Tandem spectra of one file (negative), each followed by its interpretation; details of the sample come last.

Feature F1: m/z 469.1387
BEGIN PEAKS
(59.0138 106) <C2H3O2->
(61.9883 32)
(71.0139 39)
(96.9602 1000) <HO4S->
(138.9708 56) <C2H3O5S->
(191.0562 94) <C7H11O6->
(227.1295 47) <C12H19O4->
(289.0753 56) <C12H17O6S->
(307.0860 93) <C12H19O7S->
(349.0965 179) <C14H21O8S->
(409.1174 161) <C16H25O10S->
(469.1384 943) <C18H29O12S- (precursor)>
END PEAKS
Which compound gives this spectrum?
The ion is C18H29O12S-. Confidence 0.99. CE 27.5.

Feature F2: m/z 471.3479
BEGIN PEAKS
(71.0503 13) <C4H7O->
(407.3308 7)
(411.3289 10) <C28H43O2->
(427.3615 8)
(441.3417 7)
(451.3238 8)
(453.3374 119) <C30H45O3->
(454.3424 11)
(471.3493 1000) <C30H47O4- (precursor)>
END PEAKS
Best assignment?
Level 3: related to the [M-H]- ion of uncaric acid, CC1CCC2(C(=O)O)CCC3(C)C(=CCC4C5(C)CCC(O)C(C)(C)C5C(O)CC43C)C2C1(C)O, with -O (-15.9949 Da). So [M-H]- of C30H48O4. The scaffold is a hypothesis. CE 27.5.

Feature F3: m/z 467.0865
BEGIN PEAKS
(68.9982 59) <C3HO2->
(85.0295 41) <C4H5O2->
(93.0346 118) <C6H5O->
(96.9601 1000) <HO4S->
(101.0245 163) <C4H5O3->
(123.0454 88) <C7H7O2->
(152.9866 49) <C3H5O5S->
(173.0455 79) <C7H9O5->
(191.0562 408) <C7H11O6->
(241.0023 498) <C6H9O8S->
(259.0124 58)
(435.0589 45)
(449.1454 41)
(467.0879 927) <C17H23O13S- (precursor)>
END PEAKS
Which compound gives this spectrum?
The ion is C17H23O13S-. Confidence 1.00. CE 27.5.

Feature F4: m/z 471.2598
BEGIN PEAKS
(59.0138 145) <C2H3O2->
(69.0345 32) <C4H5O->
(71.0139 98) <C3H3O2->
(89.0243 52) <C3H5O3->
(101.0245 46) <C4H5O3->
(113.0243 29) <C5H5O3->
(121.1023 33) <C9H13->
(125.0973 54) <C8H13O->
(185.1182 34) <C10H17O3->
(195.1395 30) <C12H19O2->
(211.1339 244) <C12H19O3->
(291.1965 329) <C18H27O3->
(309.2072 102) <C18H29O4->
(471.2596 1000) <C24H39O9- (precursor)>
END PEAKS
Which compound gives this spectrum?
Ion C24H39O9-, likely [M-H]- of C24H40O9; structure open. Likely class: Fatty Acyls. Confidence 0.99. CE 27.5.

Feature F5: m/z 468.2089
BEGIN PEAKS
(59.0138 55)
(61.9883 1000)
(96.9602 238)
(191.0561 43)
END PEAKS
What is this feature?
No annotation. CE 27.5.

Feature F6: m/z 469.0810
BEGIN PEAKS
(79.9574 34)
(96.9602 1000) <HO4S->
(152.9865 64) <C3H5O5S->
(241.0024 531) <C6H9O8S->
(469.0816 412) <C20H21O11S- (precursor)>
END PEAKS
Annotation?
Ion C20H21O11S-, likely [M-H]- of C20H22O11S; structure open. Confidence 0.96. CE 27.5.

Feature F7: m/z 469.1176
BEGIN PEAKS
(79.9574 474)
(95.9523 133)
(96.9601 1000) <HO4S->
(110.9759 60) <CH3O4S->
(454.0937 34)
(469.1167 984) <C21H25O10S- (precursor)>
END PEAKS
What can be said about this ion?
Ion C21H25O10S-, likely [M-H]- of C21H26O10S; structure open. Confidence 0.96. CE 27.5.

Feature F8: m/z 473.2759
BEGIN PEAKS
(59.0139 45) <C2H3O2->
(97.0296 49) <C5H5O2->
(111.0816 105) <C7H11O->
(169.1235 34)
(197.1183 361) <C11H17O3->
(211.1339 72) <C12H19O3->
(291.1967 257) <C18H27O3->
(293.2125 51) <C18H29O3->
(309.2072 1000) <C18H29O4->
(310.2114 36)
(473.2737 126) <C24H41O9- (precursor)>
END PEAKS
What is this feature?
Best ion formula, uncertain: C24H41O9-. Confidence 0.55. CE 27.5.

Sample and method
Source given for the study: Gardenia jasminoides
MS platform: Q Exactive
Dataset: Reference metabolome of Gardenia jasminoides, several tissues, redundant spectra removed
